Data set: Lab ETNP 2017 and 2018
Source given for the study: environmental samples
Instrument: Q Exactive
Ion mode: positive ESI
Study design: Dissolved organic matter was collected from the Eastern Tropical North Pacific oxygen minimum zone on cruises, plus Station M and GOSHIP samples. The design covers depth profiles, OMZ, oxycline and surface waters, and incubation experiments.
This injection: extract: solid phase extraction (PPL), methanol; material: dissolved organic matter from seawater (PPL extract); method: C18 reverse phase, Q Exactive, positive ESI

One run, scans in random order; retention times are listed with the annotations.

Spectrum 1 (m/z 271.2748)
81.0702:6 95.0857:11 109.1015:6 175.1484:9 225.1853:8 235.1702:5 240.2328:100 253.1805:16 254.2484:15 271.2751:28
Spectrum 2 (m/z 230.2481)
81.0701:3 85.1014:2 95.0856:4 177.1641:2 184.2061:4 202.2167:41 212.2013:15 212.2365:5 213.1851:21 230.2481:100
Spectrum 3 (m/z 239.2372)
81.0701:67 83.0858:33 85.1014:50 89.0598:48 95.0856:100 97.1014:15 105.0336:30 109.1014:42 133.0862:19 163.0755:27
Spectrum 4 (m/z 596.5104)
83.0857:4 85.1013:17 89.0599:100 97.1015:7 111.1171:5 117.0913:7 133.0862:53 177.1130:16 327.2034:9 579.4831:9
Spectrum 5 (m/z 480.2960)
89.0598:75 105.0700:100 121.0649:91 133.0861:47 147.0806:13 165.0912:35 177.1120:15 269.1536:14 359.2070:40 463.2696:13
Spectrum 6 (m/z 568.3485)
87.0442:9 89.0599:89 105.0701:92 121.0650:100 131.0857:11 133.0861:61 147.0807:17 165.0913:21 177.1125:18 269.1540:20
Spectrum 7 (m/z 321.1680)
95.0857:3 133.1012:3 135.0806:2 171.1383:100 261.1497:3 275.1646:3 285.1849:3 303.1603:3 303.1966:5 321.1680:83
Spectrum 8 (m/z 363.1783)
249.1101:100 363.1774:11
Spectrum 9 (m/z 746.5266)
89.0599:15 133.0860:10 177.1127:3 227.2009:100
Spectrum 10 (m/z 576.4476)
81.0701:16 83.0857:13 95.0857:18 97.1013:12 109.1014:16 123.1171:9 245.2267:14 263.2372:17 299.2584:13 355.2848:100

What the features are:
1 (271.2748): Likely formula C16H34N2O ([M+H]+, ion C16H35N2O+). RT 8.7 min.
Fragment ions: m/z 271.2751 C16H35N2O+ (precursor) | m/z 254.2484 C16H32NO+ loss of NH3 | m/z 240.2328 C15H30NO+ loss of CH5N | m/z 109.1015 C8H13+ | m/z 95.0857 C7H11+ | m/z 81.0702 C6H9+
2 (230.2481): Likely formula C14H31NO ([M+H]+, ion C14H32NO+). RT 9.7 min.
Fragment ions: m/z 230.2481 C14H32NO+ (precursor) | m/z 202.2167 C12H28NO+ loss of C2H4 | m/z 184.2061 C12H26N+ loss of C2H6O | m/z 95.0856 C7H11+ | m/z 85.1014 C6H13+ | m/z 81.0701 C6H9+
3 (239.2372): Ion formula C16H31O+; adduct and structure open. Class: Fatty Acyls. RT 11.5 min.
Fragment ions: m/z 109.1014 C8H13+ | m/z 97.1014 C7H13+ | m/z 95.0856 C7H11+ | m/z 85.1014 C6H13+ | m/z 83.0858 C6H11+ | m/z 81.0701 C6H9+
4 (596.5104): Likely formula C32H66O8 ([M+NH4]+, ion C32H70NO8+). Class: Organooxygen compounds. RT 12.7 min.
Chance of each structure for C32H66O8 [M+NH4]+: CCCCCCCCCCCCCCCCCCOCCOCCOCCOCCOCCOCCOCCO (0.51) | none of these (0.49)
Fragment ions: m/z 579.4831 C32H67O8+ loss of NH3 | m/z 117.0913 C6H13O2+ | m/z 111.1171 C8H15+ | m/z 97.1015 C7H13+ | m/z 85.1013 C6H13+ | m/z 83.0857 C6H11+
5 (480.2960): Ion formula C26H42NO7+; adduct and structure open. RT 9.8 min.
Fragment ions: m/z 463.2696 C26H39O7+ loss of NH3 | m/z 359.2070 C18H31O7+ | m/z 165.0912 C10H13O2+ | m/z 147.0806 C10H11O+ | m/z 121.0649 C8H9O+ | m/z 105.0700 C8H9+
6 (568.3485): Ion formula C30H50NO9+; adduct and structure open. RT 9.7 min.
Fragment ions: m/z 269.1540 C18H21O2+ | m/z 177.1125 C8H17O4+ | m/z 165.0913 C10H13O2+ | m/z 147.0807 C10H11O+ | m/z 133.0861 C6H13O3+ | m/z 131.0857 C10H11+ | m/z 121.0650 C8H9O+ | m/z 105.0701 C8H9+ | m/z 89.0599 C4H9O2+ | m/z 87.0442 C4H7O2+
7 (321.1680): Ion formula C16H26NaO5+; adduct and structure open. Another ion of the same compound would help confirm this. RT 8.8 min.
Fragment ions: m/z 321.1680 C16H26NaO5+ (precursor) | m/z 171.1383 C10H19O2+
8 (363.1783): Ion formula C18H28NaO6+; adduct and structure open. RT 9.6 min.
Fragment ions: m/z 363.1774 C18H28NaO6+ (precursor) | m/z 249.1101 C12H18NaO4+
9 (746.5266): Likely formula C36H72O14 ([M+NH4]+, ion C36H76NO14+). Class: Fatty Acyls. RT 10.6 min.
Chance of each structure for C36H72O14 [M+NH4]+: CCCCCCCCCCCC(=O)OCCOCCOCCOCCOCCOCCOCCOCCOCCOCCOCCOCCO (0.55) | none of these (0.45)
Fragment ions: m/z 227.2009 C14H27O2+ | m/z 133.0860 C6H13O3+ | m/z 89.0599 C4H9O2+
10 (576.4476): Likely formula C31H58O8 ([M+NH4]+, ion C31H62NO8+). RT 11.5 min.
Fragment ions: m/z 355.2848 C21H39O4+ | m/z 299.2584 C18H35O3+ | m/z 263.2372 C18H31O+ | m/z 245.2267 C18H29+ | m/z 123.1171 C9H15+ | m/z 109.1014 C8H13+ | m/z 97.1013 C7H13+ | m/z 95.0857 C7H11+ | m/z 83.0857 C6H11+ | m/z 81.0701 C6H9+
